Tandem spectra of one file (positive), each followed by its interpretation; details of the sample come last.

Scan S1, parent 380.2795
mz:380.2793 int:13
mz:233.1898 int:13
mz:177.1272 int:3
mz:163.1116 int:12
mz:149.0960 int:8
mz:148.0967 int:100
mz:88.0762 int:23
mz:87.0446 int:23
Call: Ion formula C22H38NO4+; adduct and structure open. Retention time: 318 s.
Peak formulas, by exact mass: 380.2793 = precursor; 233.1898 = C16H25O+ (C6H13NO3 lost); 163.1116 = C11H15O+; 149.0960 = C10H13O+; 148.0967 = C6H14NO3+; 88.0762 = C4H10NO+; 87.0446 = C4H7O2+

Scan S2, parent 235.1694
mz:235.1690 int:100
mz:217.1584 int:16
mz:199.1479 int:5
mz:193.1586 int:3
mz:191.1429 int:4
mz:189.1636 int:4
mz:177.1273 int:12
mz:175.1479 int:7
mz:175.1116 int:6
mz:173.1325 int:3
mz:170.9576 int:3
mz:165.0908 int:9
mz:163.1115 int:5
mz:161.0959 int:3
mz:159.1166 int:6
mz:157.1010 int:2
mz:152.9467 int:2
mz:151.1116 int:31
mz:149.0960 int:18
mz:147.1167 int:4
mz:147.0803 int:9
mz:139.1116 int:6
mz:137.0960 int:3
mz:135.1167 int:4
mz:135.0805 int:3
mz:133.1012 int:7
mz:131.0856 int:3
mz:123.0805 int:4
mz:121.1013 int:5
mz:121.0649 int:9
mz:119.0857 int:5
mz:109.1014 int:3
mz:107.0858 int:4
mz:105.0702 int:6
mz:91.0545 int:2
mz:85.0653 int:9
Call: Ion formula C15H23O2+; adduct and structure open. Retention time: 332 s.
Peak formulas, by exact mass: 235.1690 = precursor; 217.1584 = C15H21O+ (H2O lost); 199.1479 = C15H19+ (2 H2O lost); 193.1586 = C13H21O+ (C2H2O lost); 191.1429 = C13H19O+ (C2H4O lost); 189.1636 = C14H21+ (CH2O2 lost); 177.1273 = C12H17O+ (C3H6O lost); 175.1479 = C13H19+ (C2H4O2 lost); 175.1116 = C12H15O+ (C3H8O lost); 173.1325 = C13H17+ (C2H6O2 lost); 165.0908 = C10H13O2+ (C5H10 lost); 163.1115 = C11H15O+ (C4H8O lost); 161.0959 = C11H13O+ (C4H10O lost); 159.1166 = C12H15+ (C3H8O2 lost); 157.1010 = C12H13+ (C3H10O2 lost); 151.1116 = C10H15O+ (C5H8O lost); 149.0960 = C10H13O+ (C5H10O lost); 147.1167 = C11H15+ (C4H8O2 lost); 147.0803 = C10H11O+ (C5H12O lost); 139.1116 = C9H15O+ (C6H8O lost); 137.0960 = C9H13O+ (C6H10O lost); 135.1167 = C10H15+ (C5H8O2 lost); 135.0805 = C9H11O+ (C6H12O lost); 133.1012 = C10H13+ (C5H10O2 lost); 131.0856 = C10H11+ (C5H12O2 lost); 123.0805 = C8H11O+ (C7H12O lost); 121.1013 = C9H13+ (C6H10O2 lost); 121.0649 = C8H9O+ (C7H14O lost); 119.0857 = C9H11+ (C6H12O2 lost); 109.1014 = C8H13+ (C7H10O2 lost); 107.0858 = C8H11+ (C7H12O2 lost); 105.0702 = C8H9+ (C7H14O2 lost); 91.0545 = C7H7+ (C8H16O2 lost); 85.0653 = C5H9O+ (C10H14O lost)

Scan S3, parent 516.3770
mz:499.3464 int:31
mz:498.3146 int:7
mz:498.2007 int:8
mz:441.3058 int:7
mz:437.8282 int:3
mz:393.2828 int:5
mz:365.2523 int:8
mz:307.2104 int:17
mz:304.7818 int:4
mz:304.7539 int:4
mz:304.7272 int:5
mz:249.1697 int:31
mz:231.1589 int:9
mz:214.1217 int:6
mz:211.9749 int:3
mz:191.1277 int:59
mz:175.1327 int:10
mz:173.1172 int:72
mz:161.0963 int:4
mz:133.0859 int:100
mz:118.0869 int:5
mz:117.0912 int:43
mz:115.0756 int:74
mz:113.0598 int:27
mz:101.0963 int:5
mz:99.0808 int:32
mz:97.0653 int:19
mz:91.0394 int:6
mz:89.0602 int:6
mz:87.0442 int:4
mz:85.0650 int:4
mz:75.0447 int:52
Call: C24H54NO10+; most likely C24H50O10 as [M+NH4]+. No structure assigned. Retention time: 295 s.
Peak formulas, by exact mass: 499.3464 = C24H51O10+ (NH3 lost); 441.3058 = C21H45O9+ (C3H9NO lost); 249.1697 = C12H25O5+; 231.1589 = C12H23O4+; 214.1217 = C14H16NO+; 191.1277 = C9H19O4+; 175.1327 = C9H19O3+; 173.1172 = C9H17O3+; 133.0859 = C6H13O3+; 117.0912 = C6H13O2+; 115.0756 = C6H11O2+; 113.0598 = C6H9O2+; 101.0963 = C6H13O+; 99.0808 = C6H11O+; 97.0653 = C6H9O+; 91.0394 = C3H7O3+; 89.0602 = C4H9O2+; 87.0442 = C4H7O2+; 75.0447 = C3H7O2+

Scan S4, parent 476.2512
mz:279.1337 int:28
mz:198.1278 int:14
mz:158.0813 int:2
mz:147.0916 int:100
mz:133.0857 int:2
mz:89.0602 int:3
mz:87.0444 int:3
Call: No confident match or formula. Retention time: 308 s.

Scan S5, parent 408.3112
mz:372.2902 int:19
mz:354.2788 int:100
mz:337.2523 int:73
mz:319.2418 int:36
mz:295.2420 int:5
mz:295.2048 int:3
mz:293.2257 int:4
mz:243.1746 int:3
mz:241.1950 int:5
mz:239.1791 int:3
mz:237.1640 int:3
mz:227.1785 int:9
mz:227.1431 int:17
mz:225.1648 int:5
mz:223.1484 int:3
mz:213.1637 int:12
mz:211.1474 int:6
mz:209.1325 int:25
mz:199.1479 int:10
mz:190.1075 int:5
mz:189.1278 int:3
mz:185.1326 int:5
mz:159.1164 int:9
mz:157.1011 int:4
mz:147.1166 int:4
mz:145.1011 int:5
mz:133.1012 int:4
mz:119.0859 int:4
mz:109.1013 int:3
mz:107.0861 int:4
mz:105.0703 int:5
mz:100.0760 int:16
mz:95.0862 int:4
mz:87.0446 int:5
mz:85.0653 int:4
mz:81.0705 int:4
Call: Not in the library, but it fragments like glycocholic acid (CC(CCC(=O)NCC(=O)O)C1CCC2C3C(O)CC4CC(O)CCC4(C)C3CC(O)C12C) offset by -58.0055 = -C2H2O2. (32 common, 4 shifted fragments) Likely C24H41NO4, observed as [M+H]+. The link is tentative. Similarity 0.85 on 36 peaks. Retention time: 333 s.
Peak formulas, by exact mass: 372.2902 = C24H38NO2+ (2 H2O lost); 354.2788 = C24H36NO+ (3 H2O lost); 337.2523 = C24H33O+ (H9NO3 lost); 319.2418 = C24H31+ (H11NO4 lost); 295.2420 = C22H31+ (C2H11NO4 lost); 295.2048 = C21H27O+ (C3H15NO3 lost); 293.2257 = C22H29+ (C2H13NO4 lost); 223.1484 = C17H19+ (C7H23NO4 lost); 213.1637 = C16H21+ (C8H21NO4 lost); 211.1474 = C16H19+ (C8H23NO4 lost); 209.1325 = C16H17+ (C8H25NO4 lost); 199.1479 = C15H19+; 185.1326 = C14H17+; 159.1164 = C12H15+; 157.1011 = C12H13+; 147.1166 = C11H15+; 145.1011 = C11H13+; 133.1012 = C10H13+; 119.0859 = C9H11+; 107.0861 = C8H11+; 100.0760 = C5H10NO+; 81.0705 = C6H9+

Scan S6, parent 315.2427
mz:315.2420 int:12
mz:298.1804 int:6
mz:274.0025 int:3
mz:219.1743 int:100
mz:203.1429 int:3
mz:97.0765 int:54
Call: Best ion formula, uncertain: C20H31N2O+. Class: Benzene and substituted derivatives. Retention time: 309 s.
Peak formulas, by exact mass: 315.2420 = precursor; 219.1743 = C15H23O+ (C5H8N2 lost); 97.0765 = C5H9N2+

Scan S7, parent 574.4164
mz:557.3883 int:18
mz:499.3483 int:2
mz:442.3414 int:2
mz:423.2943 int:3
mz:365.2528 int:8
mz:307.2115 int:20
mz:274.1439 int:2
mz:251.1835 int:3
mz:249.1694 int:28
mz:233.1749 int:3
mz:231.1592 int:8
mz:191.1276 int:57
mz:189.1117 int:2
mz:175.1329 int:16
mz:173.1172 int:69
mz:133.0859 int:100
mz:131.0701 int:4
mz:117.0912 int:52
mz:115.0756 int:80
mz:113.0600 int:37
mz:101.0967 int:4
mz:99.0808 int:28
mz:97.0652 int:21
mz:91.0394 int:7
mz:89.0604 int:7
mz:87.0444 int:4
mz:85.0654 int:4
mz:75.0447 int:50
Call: C27H60NO11+; most likely C27H56O11 as [M+NH4]+. No structure assigned. Retention time: 312 s.
Peak formulas, by exact mass: 557.3883 = C27H57O11+ (NH3 lost); 307.2115 = C15H31O6+; 249.1694 = C12H25O5+; 231.1592 = C12H23O4+; 191.1276 = C9H19O4+; 175.1329 = C9H19O3+; 173.1172 = C9H17O3+; 133.0859 = C6H13O3+; 131.0701 = C6H11O3+; 117.0912 = C6H13O2+; 115.0756 = C6H11O2+; 113.0600 = C6H9O2+; 99.0808 = C6H11O+; 97.0652 = C6H9O+; 91.0394 = C3H7O3+; 89.0604 = C4H9O2+; 75.0447 = C3H7O2+

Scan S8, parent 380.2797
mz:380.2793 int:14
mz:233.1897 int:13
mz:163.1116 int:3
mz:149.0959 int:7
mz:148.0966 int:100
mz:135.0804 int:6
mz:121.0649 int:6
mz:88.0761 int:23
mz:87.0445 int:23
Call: Best ion formula, uncertain: C22H38NO4+. Retention time: 330 s.
Peak formulas, by exact mass: 380.2793 = precursor; 233.1897 = C16H25O+ (C6H13NO3 lost); 149.0959 = C10H13O+; 148.0966 = C6H14NO3+; 135.0804 = C9H11O+; 121.0649 = C8H9O+; 88.0761 = C4H10NO+; 87.0445 = C4H7O2+

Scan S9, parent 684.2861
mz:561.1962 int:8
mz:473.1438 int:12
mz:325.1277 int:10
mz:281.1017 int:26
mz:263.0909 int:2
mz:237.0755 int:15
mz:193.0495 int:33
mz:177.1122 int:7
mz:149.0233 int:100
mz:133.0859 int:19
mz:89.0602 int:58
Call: C32H46NO15+; most likely C32H42O15 as [M+NH4]+. No structure assigned. Class: Benzene and substituted derivatives. Retention time: 321 s.
Peak formulas, by exact mass: 325.1277 = C16H21O7+; 281.1017 = C14H17O6+; 237.0755 = C12H13O5+; 193.0495 = C10H9O4+; 177.1122 = C8H17O4+; 149.0233 = C8H5O3+; 133.0859 = C6H13O3+; 89.0602 = C4H9O2+
Candidates for C32H42O15 [M+NH4]+, with the chance of each: O=C(OCCOCCO)c1ccccc1C(=O)OCCOCCOC(=O)c1ccccc1C(=O)OCCOCCOCCOCCO (in silico) (0.16); not listed (0.84)

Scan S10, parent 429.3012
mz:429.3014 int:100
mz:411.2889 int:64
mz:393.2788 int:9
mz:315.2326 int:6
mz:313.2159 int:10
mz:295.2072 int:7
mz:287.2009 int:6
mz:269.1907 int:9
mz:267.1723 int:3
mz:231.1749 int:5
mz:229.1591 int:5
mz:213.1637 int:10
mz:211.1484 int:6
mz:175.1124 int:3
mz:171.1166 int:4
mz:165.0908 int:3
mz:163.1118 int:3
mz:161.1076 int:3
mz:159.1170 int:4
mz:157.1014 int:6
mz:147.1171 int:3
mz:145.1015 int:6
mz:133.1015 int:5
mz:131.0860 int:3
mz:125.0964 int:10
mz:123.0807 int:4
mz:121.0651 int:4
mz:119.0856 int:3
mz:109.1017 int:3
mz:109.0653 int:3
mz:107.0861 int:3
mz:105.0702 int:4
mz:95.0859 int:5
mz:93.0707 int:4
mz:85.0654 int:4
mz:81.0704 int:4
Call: Ion formula C27H41O4+; adduct and structure open. Retention time: 333 s.
Peak formulas, by exact mass: 429.3014 = precursor; 411.2889 = C27H39O3+ (H2O lost); 393.2788 = C27H37O2+ (2 H2O lost); 315.2326 = C21H31O2+ (C6H10O2 lost); 313.2159 = C21H29O2+ (C6H12O2 lost); 295.2072 = C21H27O+ (C6H14O3 lost); 287.2009 = C19H27O2+ (C8H14O2 lost); 269.1907 = C19H25O+ (C8H16O3 lost); 231.1749 = C16H23O+ (C11H18O3 lost); 229.1591 = C16H21O+; 213.1637 = C16H21+; 211.1484 = C16H19+; 175.1124 = C12H15O+; 171.1166 = C13H15+; 165.0908 = C10H13O2+; 163.1118 = C11H15O+; 159.1170 = C12H15+; 157.1014 = C12H13+; 147.1171 = C11H15+; 145.1015 = C11H13+; 133.1015 = C10H13+; 131.0860 = C10H11+; 125.0964 = C8H13O+; 123.0807 = C8H11O+; 121.0651 = C8H9O+; 119.0856 = C9H11+; 109.1017 = C8H13+; 109.0653 = C7H9O+; 107.0861 = C8H11+; 105.0702 = C8H9+; 95.0859 = C7H11+; 93.0707 = C7H9+; 85.0654 = C5H9O+; 81.0704 = C6H9+

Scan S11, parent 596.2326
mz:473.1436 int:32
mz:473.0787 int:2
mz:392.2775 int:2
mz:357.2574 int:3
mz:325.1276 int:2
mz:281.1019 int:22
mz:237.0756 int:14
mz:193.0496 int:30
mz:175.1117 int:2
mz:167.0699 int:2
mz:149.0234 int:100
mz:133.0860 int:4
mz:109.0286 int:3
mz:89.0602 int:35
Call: C28H38NO13+; most likely C28H34O13 as [M+NH4]+. No structure assigned. Retention time: 329 s.
Peak formulas, by exact mass: 281.1019 = C14H17O6+; 237.0756 = C12H13O5+; 193.0496 = C10H9O4+; 149.0234 = C8H5O3+; 133.0860 = C6H13O3+; 89.0602 = C4H9O2+
Candidates for C28H34O13 [M+NH4]+, with the chance of each: O=C(OCCOCCO)c1ccccc1C(=O)OCCOCCOC(=O)c1ccccc1C(=O)OCCOCCO (0.14); not listed (0.86)

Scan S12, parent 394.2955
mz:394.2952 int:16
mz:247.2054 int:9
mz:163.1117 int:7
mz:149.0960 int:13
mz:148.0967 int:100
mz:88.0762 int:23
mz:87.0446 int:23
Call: Best ion formula, uncertain: C23H40NO4+. Retention time: 329 s.
Peak formulas, by exact mass: 394.2952 = precursor; 247.2054 = C17H27O+ (C6H13NO3 lost); 163.1117 = C11H15O+; 149.0960 = C10H13O+; 148.0967 = C6H14NO3+; 88.0762 = C4H10NO+; 87.0446 = C4H7O2+

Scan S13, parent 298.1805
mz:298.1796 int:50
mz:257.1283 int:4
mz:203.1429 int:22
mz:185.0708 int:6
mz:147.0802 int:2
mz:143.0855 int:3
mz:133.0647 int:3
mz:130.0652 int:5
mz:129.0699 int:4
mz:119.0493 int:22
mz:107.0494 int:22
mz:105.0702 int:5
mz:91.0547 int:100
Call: Ion formula C19H24NO2+; adduct and structure open. Retention time: 297 s.
Peak formulas, by exact mass: 298.1796 = precursor; 203.1429 = C14H19O+ (C5H5NO lost); 130.0652 = C9H8N+ (C10H16O2 lost); 119.0493 = C8H7O+ (C11H17NO lost); 107.0494 = C7H7O+ (C12H17NO lost); 105.0702 = C8H9+ (C11H15NO2 lost); 91.0547 = C7H7+

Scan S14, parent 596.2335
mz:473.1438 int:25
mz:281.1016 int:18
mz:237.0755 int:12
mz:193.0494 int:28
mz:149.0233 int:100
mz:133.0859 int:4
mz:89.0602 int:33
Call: C28H38NO13+; most likely C28H34O13 as [M+NH4]+. No structure assigned. Retention time: 316 s.
Peak formulas, by exact mass: 281.1016 = C14H17O6+; 237.0755 = C12H13O5+; 193.0494 = C10H9O4+; 149.0233 = C8H5O3+; 133.0859 = C6H13O3+; 89.0602 = C4H9O2+
Candidates for C28H34O13 [M+NH4]+, with the chance of each: O=C(OCCOCCO)c1ccccc1C(=O)OCCOCCOC(=O)c1ccccc1C(=O)OCCOCCO (0.14); not listed (0.86)

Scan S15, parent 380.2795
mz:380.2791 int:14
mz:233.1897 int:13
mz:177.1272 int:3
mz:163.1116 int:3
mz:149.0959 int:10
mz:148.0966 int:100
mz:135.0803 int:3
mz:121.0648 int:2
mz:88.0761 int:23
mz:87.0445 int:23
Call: Ion formula C22H38NO4+; adduct and structure open. Retention time: 324 s.
Peak formulas, by exact mass: 380.2791 = precursor; 233.1897 = C16H25O+ (C6H13NO3 lost); 149.0959 = C10H13O+; 148.0966 = C6H14NO3+; 88.0761 = C4H10NO+; 87.0445 = C4H7O2+

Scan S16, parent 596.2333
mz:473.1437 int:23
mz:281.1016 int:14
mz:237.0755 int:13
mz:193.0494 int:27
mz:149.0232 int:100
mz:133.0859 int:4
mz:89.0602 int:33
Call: C28H38NO13+; most likely C28H34O13 as [M+NH4]+. No structure assigned. Retention time: 310 s.
Peak formulas, by exact mass: 281.1016 = C14H17O6+; 237.0755 = C12H13O5+; 193.0494 = C10H9O4+; 149.0232 = C8H5O3+; 133.0859 = C6H13O3+; 89.0602 = C4H9O2+
Candidates for C28H34O13 [M+NH4]+, with the chance of each: O=C(OCCOCCO)c1ccccc1C(=O)OCCOCCOC(=O)c1ccccc1C(=O)OCCOCCO (0.14); not listed (0.86)

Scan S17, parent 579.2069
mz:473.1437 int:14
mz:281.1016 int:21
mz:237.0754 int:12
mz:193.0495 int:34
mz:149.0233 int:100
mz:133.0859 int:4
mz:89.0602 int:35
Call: C28H35O13+; most likely C28H34O13 as [M+H]+. No structure assigned. Retention time: 317 s.
Peak formulas, by exact mass: 473.1437 = C24H25O10+ (C4H10O3 lost); 281.1016 = C14H17O6+; 237.0754 = C12H13O5+; 193.0495 = C10H9O4+; 149.0233 = C8H5O3+; 133.0859 = C6H13O3+; 89.0602 = C4H9O2+
Candidates for C28H34O13 [M+H]+, with the chance of each: O=C(OCCOCCO)c1ccccc1C(=O)OCCOCCOC(=O)c1ccccc1C(=O)OCCOCCO (0.25); not listed (0.75)

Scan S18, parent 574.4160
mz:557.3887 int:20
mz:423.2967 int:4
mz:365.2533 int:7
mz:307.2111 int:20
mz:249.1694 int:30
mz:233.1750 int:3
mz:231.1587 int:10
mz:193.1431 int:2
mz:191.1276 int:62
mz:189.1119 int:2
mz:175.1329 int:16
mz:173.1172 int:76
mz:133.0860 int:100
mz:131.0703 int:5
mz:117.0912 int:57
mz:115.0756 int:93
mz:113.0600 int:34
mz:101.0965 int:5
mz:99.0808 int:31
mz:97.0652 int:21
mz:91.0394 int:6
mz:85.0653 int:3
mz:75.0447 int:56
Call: C27H60NO11+; most likely C27H56O11 as [M+NH4]+. No structure assigned. Retention time: 306 s.
Peak formulas, by exact mass: 557.3887 = C27H57O11+ (NH3 lost); 307.2111 = C15H31O6+; 249.1694 = C12H25O5+; 231.1587 = C12H23O4+; 191.1276 = C9H19O4+; 175.1329 = C9H19O3+; 173.1172 = C9H17O3+; 133.0860 = C6H13O3+; 131.0703 = C6H11O3+; 117.0912 = C6H13O2+; 115.0756 = C6H11O2+; 113.0600 = C6H9O2+; 101.0965 = C6H13O+; 99.0808 = C6H11O+; 97.0652 = C6H9O+; 91.0394 = C3H7O3+; 75.0447 = C3H7O2+

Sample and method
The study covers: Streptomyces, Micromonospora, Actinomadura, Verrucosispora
Mass spectrometer: Q Exactive
Material: bacterial culture crude extract
Method: Q Exactive, C18, positive mode
Time: 7 days
Medium: medium A1
Extract: ethyl acetate
Strain: PTE-023
Dataset: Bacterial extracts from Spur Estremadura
